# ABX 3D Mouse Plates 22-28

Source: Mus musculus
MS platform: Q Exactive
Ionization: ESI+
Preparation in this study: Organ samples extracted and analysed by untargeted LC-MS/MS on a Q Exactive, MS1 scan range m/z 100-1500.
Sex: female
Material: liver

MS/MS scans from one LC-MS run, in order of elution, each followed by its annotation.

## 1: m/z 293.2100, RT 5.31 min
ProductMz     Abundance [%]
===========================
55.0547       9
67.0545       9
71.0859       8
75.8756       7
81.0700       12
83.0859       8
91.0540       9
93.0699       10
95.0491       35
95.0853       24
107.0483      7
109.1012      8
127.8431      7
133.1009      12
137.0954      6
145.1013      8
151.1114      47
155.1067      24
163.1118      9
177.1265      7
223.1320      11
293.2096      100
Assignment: Composition C18H29O3+; not identified further. Confidence 1.00.
Assigned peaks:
- 293.2096 C18H29O3+ precursor
- 223.1320 C13H19O3+ loss of C5H10
- 177.1265 C12H17O+ loss of C6H12O2
- 163.1118 C11H15O+ loss of C7H14O2
- 155.1067 C9H15O2+ loss of C9H14O
- 151.1114 C10H15O+ loss of C8H14O2
- 145.1013 C11H13+ loss of C7H16O3
- 137.0954 C9H13O+ loss of C9H16O2
- 133.1009 C10H13+ loss of C8H16O3
- 109.1012 C8H13+ loss of C10H16O3
- 107.0483 C7H7O+ loss of C11H22O2
- 95.0853 C7H11+ loss of C11H18O3
- 95.0491 C6H7O+ loss of C12H22O2
- 93.0699 C7H9+
- 91.0540 C7H7+
- 83.0859 C6H11+
- 81.0700 C6H9+
- 71.0859 C5H11+
- 67.0545 C5H7+
- 55.0547 C4H7+
Chance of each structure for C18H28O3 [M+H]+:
- CCCCCc1ccc(C=CCCCCCCC(=O)O)o1 (in silico), p=5%
- colnelenic acid, CCC=CCC=CC=COC=CCCCCCCC(=O)O, p=5%
- 8-[5-[(E)-hex-1-enyl]furan-2-yl]octanoic acid, CCCCC=Cc1ccc(CCCCCCCC(=O)O)o1, p=5%
- other, p=85%

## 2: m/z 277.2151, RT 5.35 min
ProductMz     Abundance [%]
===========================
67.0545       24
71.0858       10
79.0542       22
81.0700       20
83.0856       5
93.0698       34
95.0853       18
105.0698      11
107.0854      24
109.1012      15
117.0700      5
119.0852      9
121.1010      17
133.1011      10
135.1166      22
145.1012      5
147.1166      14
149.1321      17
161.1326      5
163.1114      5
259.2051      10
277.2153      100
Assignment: Composition C18H29O2+; not identified further. Confidence 1.00.
Assigned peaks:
- 277.2153 C18H29O2+ precursor
- 259.2051 C18H27O+ loss of H2O
- 163.1114 C11H15O+ loss of C7H14O
- 161.1326 C12H17+ loss of C6H12O2
- 149.1321 C11H17+ loss of C7H12O2
- 147.1166 C11H15+ loss of C7H14O2
- 145.1012 C11H13+ loss of C7H16O2
- 135.1166 C10H15+ loss of C8H14O2
- 133.1011 C10H13+ loss of C8H16O2
- 121.1010 C9H13+ loss of C9H16O2
- 119.0852 C9H11+ loss of C9H18O2
- 117.0700 C9H9+ loss of C9H20O2
- 109.1012 C8H13+ loss of C10H16O2
- 107.0854 C8H11+ loss of C10H18O2
- 105.0698 C8H9+ loss of C10H20O2
- 95.0853 C7H11+ loss of C11H18O2
- 93.0698 C7H9+ loss of C11H20O2
- 83.0856 C6H11+ loss of C12H18O2
- 81.0700 C6H9+ loss of C12H20O2
- 79.0542 C6H7+ loss of C12H22O2
- 71.0858 C5H11+
- 67.0545 C5H7+

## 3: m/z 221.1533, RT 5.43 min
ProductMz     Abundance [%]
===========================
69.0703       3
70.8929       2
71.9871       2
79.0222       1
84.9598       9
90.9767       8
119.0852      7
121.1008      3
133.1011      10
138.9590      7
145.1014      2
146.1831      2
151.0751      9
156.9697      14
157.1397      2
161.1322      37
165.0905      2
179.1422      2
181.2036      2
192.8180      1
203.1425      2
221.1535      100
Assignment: Composition C14H21O2+; not identified further. Confidence 1.00.
Assigned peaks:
- 221.1535 C14H21O2+ precursor
- 203.1425 C14H19O+ loss of H2O
- 179.1422 C12H19O+ loss of C2H2O
- 165.0905 C10H13O2+ loss of C4H8
- 161.1322 C12H17+ loss of C2H4O2
- 151.0751 C9H11O2+ loss of C5H10
- 145.1014 C11H13+ loss of C3H8O2
- 133.1011 C10H13+ loss of C4H8O2
- 121.1008 C9H13+ loss of C5H8O2
- 119.0852 C9H11+ loss of C5H10O2
- 69.0703 C5H9+ loss of C9H12O2

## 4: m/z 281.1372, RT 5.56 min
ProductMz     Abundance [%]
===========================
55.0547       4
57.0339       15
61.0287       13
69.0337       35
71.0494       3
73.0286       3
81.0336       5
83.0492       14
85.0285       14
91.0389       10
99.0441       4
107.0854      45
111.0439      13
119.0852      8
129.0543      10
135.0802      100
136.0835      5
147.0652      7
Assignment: Composition C15H21O5+; not identified further. Confidence 1.00.
Assigned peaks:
- 147.0652 C6H11O4+ loss of C9H10O
- 135.0802 C9H11O+ loss of C6H10O4
- 129.0543 C6H9O3+ loss of C9H12O2
- 119.0852 C9H11+ loss of C6H10O5
- 111.0439 C6H7O2+ loss of C9H14O3
- 107.0854 C8H11+ loss of C7H10O5
- 99.0441 C5H7O2+ loss of C10H14O3
- 91.0389 C3H7O3+ loss of C12H14O2
- 85.0285 C4H5O2+ loss of C11H16O3
- 83.0492 C5H7O+ loss of C10H14O4
- 81.0336 C5H5O+
- 69.0337 C4H5O+
- 61.0287 C2H5O2+
- 57.0339 C3H5O+
Chance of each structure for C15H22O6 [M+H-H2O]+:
- Cc1ccc(C2OC(CO)C(O)C(C(O)CO)O2)cc1C, p=27%
- Cc1ccc(C2OCC(O)C(C(O)C(O)CO)O2)cc1C, p=9%
- Cc1ccc(C2OCC(O)C(C(O)C(O)CO)O2)c(C)c1, p=7%
- other, p=57%

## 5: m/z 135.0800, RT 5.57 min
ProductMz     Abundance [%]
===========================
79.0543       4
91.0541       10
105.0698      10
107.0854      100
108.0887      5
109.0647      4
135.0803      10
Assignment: Composition C9H11O+; not identified further. Confidence 1.00.
Assigned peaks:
- 135.0803 C9H11O+ precursor
- 107.0854 C8H11+ loss of CO
- 105.0698 C8H9+ loss of CH2O
- 91.0541 C7H7+ loss of C2H4O

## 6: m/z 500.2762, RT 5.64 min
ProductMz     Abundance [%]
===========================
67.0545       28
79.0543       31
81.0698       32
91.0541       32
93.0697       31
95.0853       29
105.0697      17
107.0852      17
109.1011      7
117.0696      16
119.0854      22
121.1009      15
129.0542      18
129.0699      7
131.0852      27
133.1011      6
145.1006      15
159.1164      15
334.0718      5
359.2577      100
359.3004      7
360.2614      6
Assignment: Lipid: LPE 20:5 (C25H42NO7P, [M+H]+). The chain is known only by its carbons and double bonds.
Assigned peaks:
- 359.2577 C23H35O3+ loss of C2H8NO4P
- 159.1164 C12H15+
- 145.1006 C11H13+
- 133.1011 C10H13+
- 131.0852 C10H11+
- 129.0699 C10H9+
- 129.0542 C6H9O3+
- 121.1009 C9H13+
- 119.0854 C9H11+
- 117.0696 C9H9+
- 109.1011 C8H13+
- 107.0852 C8H11+
- 105.0697 C8H9+
- 95.0853 C7H11+
- 93.0697 C7H9+
- 91.0541 C7H7+
- 81.0698 C6H9+
- 79.0543 C6H7+
- 67.0545 C5H7+

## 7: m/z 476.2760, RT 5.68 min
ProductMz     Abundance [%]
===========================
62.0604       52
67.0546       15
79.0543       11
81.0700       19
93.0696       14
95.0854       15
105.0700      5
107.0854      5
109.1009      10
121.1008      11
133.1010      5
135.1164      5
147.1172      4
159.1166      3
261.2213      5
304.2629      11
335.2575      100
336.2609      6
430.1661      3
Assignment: [M+H]+ of LPE 18:3, C23H42NO7P (rule-based lipid annotation). The chain is known only by its carbons and double bonds.
Assigned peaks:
- 335.2575 C21H35O3+ loss of C2H8NO4P
- 304.2629 C20H34NO+ loss of C3H9O6P
- 261.2213 C18H29O+
- 147.1172 C11H15+
- 135.1164 C10H15+
- 133.1010 C10H13+
- 121.1008 C9H13+
- 109.1009 C8H13+
- 107.0854 C8H11+
- 105.0700 C8H9+
- 95.0854 C7H11+
- 93.0696 C7H9+
- 81.0700 C6H9+
- 79.0543 C6H7+
- 67.0546 C5H7+
- 62.0604 C2H8NO+

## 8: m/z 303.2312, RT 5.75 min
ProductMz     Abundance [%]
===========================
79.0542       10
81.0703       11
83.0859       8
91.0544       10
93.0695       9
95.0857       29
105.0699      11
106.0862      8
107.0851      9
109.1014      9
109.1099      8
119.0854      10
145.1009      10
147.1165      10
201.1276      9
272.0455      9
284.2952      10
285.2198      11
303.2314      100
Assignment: Composition C20H31O2+; not identified further. Confidence 1.00.
Assigned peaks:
- 303.2314 C20H31O2+ precursor
- 285.2198 C20H29O+ loss of H2O
- 201.1276 C14H17O+ loss of C6H14O
- 147.1165 C11H15+ loss of C9H16O2
- 145.1009 C11H13+ loss of C9H18O2
- 119.0854 C9H11+ loss of C11H20O2
- 109.1014 C8H13+ loss of C12H18O2
- 107.0851 C8H11+ loss of C12H20O2
- 105.0699 C8H9+ loss of C12H22O2
- 95.0857 C7H11+
- 93.0695 C7H9+
- 91.0544 C7H7+
- 83.0859 C6H11+
- 81.0703 C6H9+
- 79.0542 C6H7+
